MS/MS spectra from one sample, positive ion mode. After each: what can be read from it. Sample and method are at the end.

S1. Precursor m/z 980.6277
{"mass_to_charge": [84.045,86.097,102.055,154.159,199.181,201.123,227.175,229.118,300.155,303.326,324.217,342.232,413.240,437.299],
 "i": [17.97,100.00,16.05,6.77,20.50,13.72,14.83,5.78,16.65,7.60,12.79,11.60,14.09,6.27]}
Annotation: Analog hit: Surfactin A | CC(C)CCCCCCCC1CC(=O)NC(CCC(=O)O)C(=O)NC(CC(C)C)C(=O)NC(CC(C)C)C(=O)NC(C(C)C)C(=O)NC(CC(=O)O)C(=O)NC(CC(C)C)C(=O)NC(CC(C)C)C(=O)O1 | [M+H]+ | delta -28.0313 | -C2H4. So [M+H]+ of C49H85N7O13. The scaffold is a hypothesis. Observed at 6.0 min.
Annotated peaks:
- 84.045 = C4H6NO+
- 86.097 = C5H12N+
- 102.055 = C4H8NO2+
- 154.159 = C10H20N+
- 199.181 = C11H23N2O+
- 201.123 = C9H17N2O3+
- 227.175 = C12H23N2O2+
- 229.118 = C10H17N2O4+
- 300.155 = C13H22N3O5+
- 324.217 = C18H30NO4+

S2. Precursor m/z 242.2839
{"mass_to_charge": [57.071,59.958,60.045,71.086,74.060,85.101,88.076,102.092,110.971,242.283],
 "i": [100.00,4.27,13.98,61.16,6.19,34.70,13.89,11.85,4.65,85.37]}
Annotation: Composition C16H36N+; not identified further. Class: Organonitrogen compounds. Observed at 6.0 min.
Annotated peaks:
- 57.071 = C4H9+
- 71.086 = C5H11+
- 85.101 = C6H13+
- 242.283 = C16H36N+ (precursor)

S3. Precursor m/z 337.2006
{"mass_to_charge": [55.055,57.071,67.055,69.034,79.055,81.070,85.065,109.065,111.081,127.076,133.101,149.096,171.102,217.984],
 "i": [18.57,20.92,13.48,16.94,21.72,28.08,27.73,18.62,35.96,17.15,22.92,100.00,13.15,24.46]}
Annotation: C19H29O5+; most likely C19H28O5 as [M+H]+. No structure assigned. Observed at 6.0 min.
Annotated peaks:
- 55.055 = C4H7+
- 57.071 = C4H9+
- 67.055 = C5H7+
- 69.034 = C4H5O+
- 79.055 = C6H7+
- 81.070 = C6H9+
- 85.065 = C5H9O+
- 109.065 = C7H9O+
- 111.081 = C7H11O+
- 127.076 = C7H11O2+
- 133.101 = C10H13+
- 149.096 = C10H13O+
- 171.102 = C9H15O3+

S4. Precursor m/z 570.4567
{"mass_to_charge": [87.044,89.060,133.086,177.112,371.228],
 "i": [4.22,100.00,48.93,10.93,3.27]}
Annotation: C29H64NO9+; most likely C29H60O9 as [M+NH4]+. No structure assigned. Class: Organooxygen compounds. Observed at 6.0 min.
Ranked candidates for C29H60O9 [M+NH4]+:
- CCCCCCCCCCCC(C)OCCOCCOCCOCCOCCOCCOCCOCCO: 26%
- CCCCCCCCCCCCCOCCOCCOCCOCCOCCOCCOCCOCCO: 14%
- CCCCCCCCCCC(CC)OCCOCCOCCOCCOCCOCCOCCOCCO (in silico): 4%
- CCCCCCC(CCCCCC)OCCOCCOCCOCCOCCOCCOCCOCCO (in silico): 3%
- something else: 53%
Annotated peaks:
- 87.044 = C4H7O2+
- 89.060 = C4H9O2+
- 133.086 = C6H13O3+
- 177.112 = C8H17O4+

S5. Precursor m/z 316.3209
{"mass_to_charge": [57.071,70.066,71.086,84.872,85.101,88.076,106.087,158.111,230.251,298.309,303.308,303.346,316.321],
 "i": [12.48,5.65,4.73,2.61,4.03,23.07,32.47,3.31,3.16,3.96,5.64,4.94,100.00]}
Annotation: Composition C19H42NO2+; not identified further. Observed at 6.0 min.
Annotated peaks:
- 57.071 = C4H9+
- 71.086 = C5H11+
- 85.101 = C6H13+
- 316.321 = C19H42NO2+ (precursor)

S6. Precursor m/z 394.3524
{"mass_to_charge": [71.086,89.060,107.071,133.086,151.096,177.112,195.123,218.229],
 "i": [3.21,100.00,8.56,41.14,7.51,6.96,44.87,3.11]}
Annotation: C21H48NO5+; most likely C21H44O5 as [M+NH4]+. No structure assigned. Class: Organooxygen compounds. Observed at 6.1 min.
Ranked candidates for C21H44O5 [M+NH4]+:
- 2-[2-[2-(2-tridecoxyethoxy)ethoxy]ethoxy]ethanol, CCCCCCCCCCCCCOCCOCCOCCOCCO: 13%
- 2-[2-[2-(2-tridecan-7-yloxyethoxy)ethoxy]ethoxy]ethanol, CCCCCCC(CCCCCC)OCCOCCOCCOCCO: 6%
- CCCCCCCCCCCC(C)OCCOCCOCCOCCO (in silico): 4%
- something else: 77%
Annotated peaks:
- 107.071 = C4H11O3+
- 151.096 = C6H15O4+
- 195.123 = C8H19O5+

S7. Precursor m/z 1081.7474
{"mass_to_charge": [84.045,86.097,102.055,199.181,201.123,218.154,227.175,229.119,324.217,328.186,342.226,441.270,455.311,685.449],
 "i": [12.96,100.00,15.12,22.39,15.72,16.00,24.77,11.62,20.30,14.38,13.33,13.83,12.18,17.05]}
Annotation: C55H101N8O13+; most likely C55H97N7O13 as [M+NH4]+. No structure assigned. Class: Peptidomimetics. Observed at 6.1 min.
Annotated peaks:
- 84.045 = C4H6NO+
- 86.097 = C5H12N+
- 102.055 = C4H8NO2+
- 199.181 = C11H23N2O+
- 201.123 = C9H17N2O3+
- 218.154 = C14H20NO+
- 227.175 = C12H23N2O2+
- 328.186 = C15H26N3O5+
- 342.226 = C14H28N7O3+
- 455.311 = C24H43N2O6+

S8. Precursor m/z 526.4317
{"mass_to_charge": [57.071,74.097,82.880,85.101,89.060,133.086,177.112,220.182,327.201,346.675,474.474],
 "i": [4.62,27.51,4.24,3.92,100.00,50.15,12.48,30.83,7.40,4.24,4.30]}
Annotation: Composition C27H60NO8+; not identified further. Class: Organooxygen compounds. Observed at 6.1 min.
Annotated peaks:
- 57.071 = C4H9+
- 220.182 = C15H24O+•
- 327.201 = C14H31O8+

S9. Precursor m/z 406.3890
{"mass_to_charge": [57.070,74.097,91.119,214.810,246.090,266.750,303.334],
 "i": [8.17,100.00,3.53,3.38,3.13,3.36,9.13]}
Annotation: Unknown. Observed at 6.2 min.

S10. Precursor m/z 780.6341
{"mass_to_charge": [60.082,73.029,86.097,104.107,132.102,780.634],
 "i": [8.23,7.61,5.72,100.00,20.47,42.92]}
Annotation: C46H86NO8+; most likely C46H86NO8 as [M]+. No structure assigned. Class: Glycerolipids. Observed at 6.2 min.
Annotated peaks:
- 60.082 = C3H10N+
- 73.029 = C3H5O2+
- 86.097 = C5H12N+
- 104.107 = C5H14NO+
- 132.102 = C6H14NO2+
- 780.634 = C46H86NO8+ (precursor)

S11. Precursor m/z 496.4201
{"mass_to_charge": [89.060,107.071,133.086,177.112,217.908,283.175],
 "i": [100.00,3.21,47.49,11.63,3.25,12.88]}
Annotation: C26H58NO7+; most likely C26H54O7 as [M+NH4]+. No structure assigned. Class: Organooxygen compounds. Observed at 6.2 min.
Ranked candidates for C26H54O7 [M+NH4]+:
- 3,6,9,12,15,18-Hexaoxadotriacontan-1-ol, CCCCCCCCCCCCCCOCCOCCOCCOCCOCCOCCO: 30%
- CCCCCCCCCCCCC(C)OCCOCCOCCOCCOCCOCCO (in silico): 7%
- something else: 63%
Annotated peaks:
- 283.175 = C12H27O7+

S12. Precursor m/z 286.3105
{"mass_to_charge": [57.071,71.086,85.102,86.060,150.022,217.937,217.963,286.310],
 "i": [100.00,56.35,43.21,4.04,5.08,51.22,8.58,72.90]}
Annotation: Composition C18H40NO+; not identified further. Observed at 6.2 min.
Annotated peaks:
- 57.071 = C4H9+
- 71.086 = C5H11+
- 85.102 = C6H13+
- 286.310 = C18H40NO+ (precursor)

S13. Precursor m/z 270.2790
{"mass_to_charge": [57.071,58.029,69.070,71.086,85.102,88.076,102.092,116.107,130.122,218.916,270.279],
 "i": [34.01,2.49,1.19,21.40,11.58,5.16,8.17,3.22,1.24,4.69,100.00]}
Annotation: C17H36NO+; most likely C17H35NO as [M+H]+. No structure assigned. Observed at 6.3 min.
Ranked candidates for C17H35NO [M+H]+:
- N-hexadecylformamide, CCCCCCCCCCCCCCCCNC=O: 6%
- Capsi-amide, CC(=O)NCCCCCCCCCCCCC(C)C: 6%
- something else: 88%
Annotated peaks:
- 57.071 = C4H9+
- 58.029 = C2H4NO+
- 71.086 = C5H11+
- 85.102 = C6H13+
- 88.076 = C4H10NO+
- 102.092 = C5H12NO+
- 116.107 = C6H14NO+
- 270.279 = C17H36NO+ (precursor)

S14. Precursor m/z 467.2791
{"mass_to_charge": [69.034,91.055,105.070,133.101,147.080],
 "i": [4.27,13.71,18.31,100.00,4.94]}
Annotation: Tentative composition C29H39O5+. Observed at 6.3 min.
Annotated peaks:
- 69.034 = C4H5O+
- 91.055 = C7H7+
- 105.070 = C8H9+
- 133.101 = C10H13+
- 147.080 = C10H11O+

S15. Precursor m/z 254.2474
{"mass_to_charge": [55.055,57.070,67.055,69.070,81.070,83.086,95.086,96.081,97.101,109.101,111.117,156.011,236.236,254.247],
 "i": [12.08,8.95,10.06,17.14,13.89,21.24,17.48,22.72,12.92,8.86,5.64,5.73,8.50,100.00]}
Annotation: Composition C16H32NO+; not identified further. Observed at 6.3 min.
Annotated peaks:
- 55.055 = C4H7+
- 57.070 = C4H9+
- 67.055 = C5H7+
- 69.070 = C5H9+
- 81.070 = C6H9+
- 83.086 = C6H11+
- 95.086 = C7H11+
- 96.081 = C6H10N+
- 97.101 = C7H13+
- 109.101 = C8H13+
- 111.117 = C8H15+
- 254.247 = C16H32NO+ (precursor)

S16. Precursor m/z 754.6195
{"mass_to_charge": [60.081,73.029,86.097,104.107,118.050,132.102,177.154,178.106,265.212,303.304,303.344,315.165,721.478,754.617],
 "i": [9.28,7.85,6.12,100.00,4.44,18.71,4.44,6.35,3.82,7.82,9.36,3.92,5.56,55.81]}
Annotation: Tentative composition C44H84NO8+. Observed at 6.3 min.
Annotated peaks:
- 60.081 = C3H10N+
- 73.029 = C3H5O2+
- 86.097 = C5H12N+
- 104.107 = C5H14NO+
- 118.050 = C4H8NO3+
- 132.102 = C6H14NO2+
- 303.304 = C22H39+
- 754.617 = C44H84NO8+ (precursor)

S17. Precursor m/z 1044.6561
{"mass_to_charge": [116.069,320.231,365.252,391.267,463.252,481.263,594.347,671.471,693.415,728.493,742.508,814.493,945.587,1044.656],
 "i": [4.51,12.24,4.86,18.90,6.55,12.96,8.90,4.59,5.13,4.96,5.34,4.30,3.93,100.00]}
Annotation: [M+Na]+ of C52H91N7O13. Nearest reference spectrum Surfactin B, CC(C)CCCCCCCCC1CC(=O)NC(CCC(=O)O)C(=O)NC(CC(C)C)C(=O)NC(CC(C)C)C(=O)NC(C(C)C)C(=O)NC(CC(=O)O)C(=O)NC(CC(C)C)C(=O)NC(CC(C)C)C(=O)O1; the fit is partial, so an isomer is as likely. Chain isomers are possible. Belongs to Peptidomimetics. Observed at 6.4 min.

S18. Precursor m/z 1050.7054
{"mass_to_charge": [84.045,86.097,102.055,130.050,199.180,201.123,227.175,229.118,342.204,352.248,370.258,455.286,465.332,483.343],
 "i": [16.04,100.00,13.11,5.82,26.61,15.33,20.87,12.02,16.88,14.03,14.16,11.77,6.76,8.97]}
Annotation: C54H96N7O13+; most likely C54H95N7O13 as [M+H]+. No structure assigned. Class: Peptidomimetics. Observed at 6.4 min.
Ranked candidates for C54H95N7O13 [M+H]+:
- CC(C)CCCCCCCCCC1CC(=O)NC(CCC(=O)O)C(=O)NC(CC(C)C)C(=O)NC(CC(C)C)C(=O)NC(CC(C)C)C(=O)NC(CC(=O)O)C(=O)NC(CC(C)C)C(=O)NC(CC(C)C)C(=O)O1 (in silico): 19%
- [Ile4,7]Surfactin, CCCCCCCCCCCCC1CC(=O)NC(CCC(=O)O)C(=O)NC(CC(C)C)C(=O)NC(CC(C)C)C(=O)NC(C(C)CC)C(=O)NC(CC(=O)O)C(=O)NC(CC(C)C)C(=O)NC(C(C)CC)C(=O)O1: 3%
- something else: 78%
Annotated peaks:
- 84.045 = C4H6NO+
- 86.097 = C5H12N+
- 102.055 = C4H8NO2+
- 130.050 = C5H8NO3+
- 199.180 = C11H23N2O+
- 201.123 = C9H17N2O3+
- 227.175 = C12H23N2O2+
- 229.118 = C10H17N2O4+
- 352.248 = C20H34NO4+
- 465.332 = C26H45N2O5+
- 483.343 = C26H47N2O6+

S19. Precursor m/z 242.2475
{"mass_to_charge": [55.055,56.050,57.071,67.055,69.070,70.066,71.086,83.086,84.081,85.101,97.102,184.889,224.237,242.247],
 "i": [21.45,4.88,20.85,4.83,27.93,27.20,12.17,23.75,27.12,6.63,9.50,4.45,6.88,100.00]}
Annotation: C15H32NO+; most likely C15H31NO as [M+H]+. No structure assigned. Observed at 6.4 min.
Annotated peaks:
- 55.055 = C4H7+
- 56.050 = C3H6N+
- 57.071 = C4H9+
- 67.055 = C5H7+
- 69.070 = C5H9+
- 70.066 = C4H8N+
- 71.086 = C5H11+
- 83.086 = C6H11+
- 84.081 = C5H10N+
- 85.101 = C6H13+
- 97.102 = C7H13+
- 224.237 = C15H30N+
- 242.247 = C15H32NO+ (precursor)

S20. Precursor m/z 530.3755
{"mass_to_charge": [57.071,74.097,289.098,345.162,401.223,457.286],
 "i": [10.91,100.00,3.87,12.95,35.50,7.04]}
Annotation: No annotation. Observed at 6.4 min.

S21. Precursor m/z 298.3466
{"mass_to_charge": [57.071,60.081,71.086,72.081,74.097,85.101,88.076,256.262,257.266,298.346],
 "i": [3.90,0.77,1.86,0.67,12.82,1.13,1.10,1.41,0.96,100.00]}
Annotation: Composition C20H44N+; not identified further. Class: Organonitrogen compounds. Observed at 6.5 min.
Annotated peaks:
- 57.071 = C4H9+
- 60.081 = C3H10N+
- 71.086 = C5H11+
- 72.081 = C4H10N+
- 74.097 = C4H12N+
- 85.101 = C6H13+
- 298.346 = C20H44N+ (precursor)

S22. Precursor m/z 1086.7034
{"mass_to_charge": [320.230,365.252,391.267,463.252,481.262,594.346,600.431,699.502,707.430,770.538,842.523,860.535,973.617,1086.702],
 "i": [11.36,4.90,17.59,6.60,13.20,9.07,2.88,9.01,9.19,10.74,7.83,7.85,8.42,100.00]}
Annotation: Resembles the [M+Na]+ spectrum of Surfactin B (CC(C)CCCCCCCCC1CC(=O)NC(CCC(=O)O)C(=O)NC(CC(C)C)C(=O)NC(CC(C)C)C(=O)NC(C(C)C)C(=O)NC(CC(=O)O)C(=O)NC(CC(C)C)C(=O)NC(CC(C)C)C(=O)O1, m/z 1044.6567); the precursor differs by +C3H6. So [M+Na]+ of C55H97N7O13. Likely change: C3H6 more (longer chain). Observed at 6.6 min.
Annotated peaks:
- 707.430 = C32H64N2NaO13+
- 973.617 = C49H86N6NaO12+
- 1086.702 = C55H97N7NaO13+ (precursor)

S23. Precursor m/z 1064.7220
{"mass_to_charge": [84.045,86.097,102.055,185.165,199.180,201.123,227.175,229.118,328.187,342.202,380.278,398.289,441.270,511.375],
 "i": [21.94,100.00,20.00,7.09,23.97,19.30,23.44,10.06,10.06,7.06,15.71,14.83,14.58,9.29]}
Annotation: Level 3: related to the [M+H]+ ion of Surfactin B, CC(C)CCCCCCCCC1CC(=O)NC(CCC(=O)O)C(=O)NC(CC(C)C)C(=O)NC(CC(C)C)C(=O)NC(C(C)C)C(=O)NC(CC(=O)O)C(=O)NC(CC(C)C)C(=O)NC(CC(C)C)C(=O)O1, with +C3H6 (+42.0470 Da). Likely C55H97N7O13, observed as [M+H]+. Reads as C3H6 more (longer chain). Observed at 6.6 min.
Annotated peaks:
- 84.045 = C4H6NO+
- 86.097 = C5H12N+
- 102.055 = C4H8NO2+
- 185.165 = C10H21N2O+
- 199.180 = C11H23N2O+
- 201.123 = C9H17N2O3+
- 227.175 = C12H23N2O2+
- 229.118 = C10H17N2O4+
- 328.187 = C15H26N3O5+
- 380.278 = C18H34N7O2+

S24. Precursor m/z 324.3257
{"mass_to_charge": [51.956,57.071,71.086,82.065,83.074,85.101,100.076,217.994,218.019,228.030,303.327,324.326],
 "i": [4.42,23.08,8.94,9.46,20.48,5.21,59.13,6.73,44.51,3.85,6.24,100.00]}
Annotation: Composition C21H42NO+; not identified further. Observed at 6.6 min.
Annotated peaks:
- 57.071 = C4H9+
- 71.086 = C5H11+
- 82.065 = C5H8N+
- 85.101 = C6H13+
- 100.076 = C5H10NO+
- 324.326 = C21H42NO+ (precursor)

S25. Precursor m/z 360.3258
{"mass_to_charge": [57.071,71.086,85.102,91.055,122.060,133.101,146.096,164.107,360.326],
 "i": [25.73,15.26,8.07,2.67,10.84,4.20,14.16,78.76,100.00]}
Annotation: Composition C24H42NO+; not identified further. Observed at 6.7 min.
Annotated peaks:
- 57.071 = C4H9+
- 71.086 = C5H11+
- 85.102 = C6H13+
- 122.060 = C7H8NO+
- 133.101 = C10H13+
- 146.096 = C10H12N+
- 164.107 = C10H14NO+
- 360.326 = C24H42NO+ (precursor)

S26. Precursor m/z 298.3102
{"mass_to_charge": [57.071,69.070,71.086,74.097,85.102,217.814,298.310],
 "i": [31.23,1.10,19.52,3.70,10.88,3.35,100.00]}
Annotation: C19H40NO+; most likely C19H39NO as [M+H]+. No structure assigned. Observed at 6.8 min.
Annotated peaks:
- 57.071 = C4H9+
- 71.086 = C5H11+
- 74.097 = C4H12N+
- 85.102 = C6H13+
- 298.310 = C19H40NO+ (precursor)

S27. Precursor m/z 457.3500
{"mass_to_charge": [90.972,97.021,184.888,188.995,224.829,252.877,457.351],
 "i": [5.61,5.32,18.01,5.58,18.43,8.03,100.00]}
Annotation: No annotation. Observed at 6.8 min.

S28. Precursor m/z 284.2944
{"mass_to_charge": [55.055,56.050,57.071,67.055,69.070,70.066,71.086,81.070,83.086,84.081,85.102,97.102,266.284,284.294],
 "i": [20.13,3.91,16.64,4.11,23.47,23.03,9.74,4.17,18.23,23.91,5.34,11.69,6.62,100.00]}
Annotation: C18H38NO+; most likely C18H37NO as [M+H]+. No structure assigned. Observed at 6.9 min.
Ranked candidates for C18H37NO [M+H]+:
- N-octadecylidenehydroxylamine, CCCCCCCCCCCCCCCCCC=NO: 18%
- something else: 82%
Annotated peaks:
- 55.055 = C4H7+
- 56.050 = C3H6N+
- 57.071 = C4H9+
- 67.055 = C5H7+
- 69.070 = C5H9+
- 70.066 = C4H8N+
- 71.086 = C5H11+
- 81.070 = C6H9+
- 83.086 = C6H11+
- 84.081 = C5H10N+
- 85.102 = C6H13+
- 97.102 = C7H13+
- 266.284 = C18H36N+
- 284.294 = C18H38NO+ (precursor)

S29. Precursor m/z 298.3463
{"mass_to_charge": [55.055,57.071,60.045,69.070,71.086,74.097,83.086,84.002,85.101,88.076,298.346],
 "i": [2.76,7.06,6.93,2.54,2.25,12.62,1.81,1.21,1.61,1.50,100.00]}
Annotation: Composition C20H44N+; not identified further. Class: Organonitrogen compounds. Observed at 6.9 min.
Annotated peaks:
- 55.055 = C4H7+
- 57.071 = C4H9+
- 69.070 = C5H9+
- 71.086 = C5H11+
- 74.097 = C4H12N+
- 83.086 = C6H11+
- 85.101 = C6H13+
- 298.346 = C20H44N+ (precursor)

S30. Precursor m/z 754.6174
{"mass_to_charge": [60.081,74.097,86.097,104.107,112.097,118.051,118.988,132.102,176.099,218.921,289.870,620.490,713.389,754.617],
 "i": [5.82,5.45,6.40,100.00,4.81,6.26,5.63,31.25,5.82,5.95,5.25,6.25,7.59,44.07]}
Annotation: Tentative composition C44H84NO8+. Observed at 7.0 min.
Annotated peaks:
- 60.081 = C3H10N+
- 74.097 = C4H12N+
- 86.097 = C5H12N+
- 104.107 = C5H14NO+
- 118.051 = C4H8NO3+
- 132.102 = C6H14NO2+
- 754.617 = C44H84NO8+ (precursor)

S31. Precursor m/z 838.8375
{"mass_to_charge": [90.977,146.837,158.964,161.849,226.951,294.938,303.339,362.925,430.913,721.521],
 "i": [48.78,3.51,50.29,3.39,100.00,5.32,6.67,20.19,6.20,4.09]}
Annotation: No annotation. Observed at 7.1 min.

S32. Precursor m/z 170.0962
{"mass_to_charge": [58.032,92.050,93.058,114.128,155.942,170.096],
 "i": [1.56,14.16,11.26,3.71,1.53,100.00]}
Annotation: Composition C12H12N+; not identified further. Class: Benzene and substituted derivatives. Observed at 7.3 min.
Annotated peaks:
- 92.050 = C6H6N+
- 93.058 = C6H7N+•
- 170.096 = C12H12N+ (precursor)

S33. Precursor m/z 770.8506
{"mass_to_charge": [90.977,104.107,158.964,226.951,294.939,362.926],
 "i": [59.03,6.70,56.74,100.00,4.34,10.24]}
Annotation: Unassigned. Observed at 7.3 min.

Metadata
Species: Bacillus subtilis
MS platform: Q Exactive HF
Preparation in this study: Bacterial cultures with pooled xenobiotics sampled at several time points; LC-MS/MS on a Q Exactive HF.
Time: time point 1
Method: Q Exactive HF
Title: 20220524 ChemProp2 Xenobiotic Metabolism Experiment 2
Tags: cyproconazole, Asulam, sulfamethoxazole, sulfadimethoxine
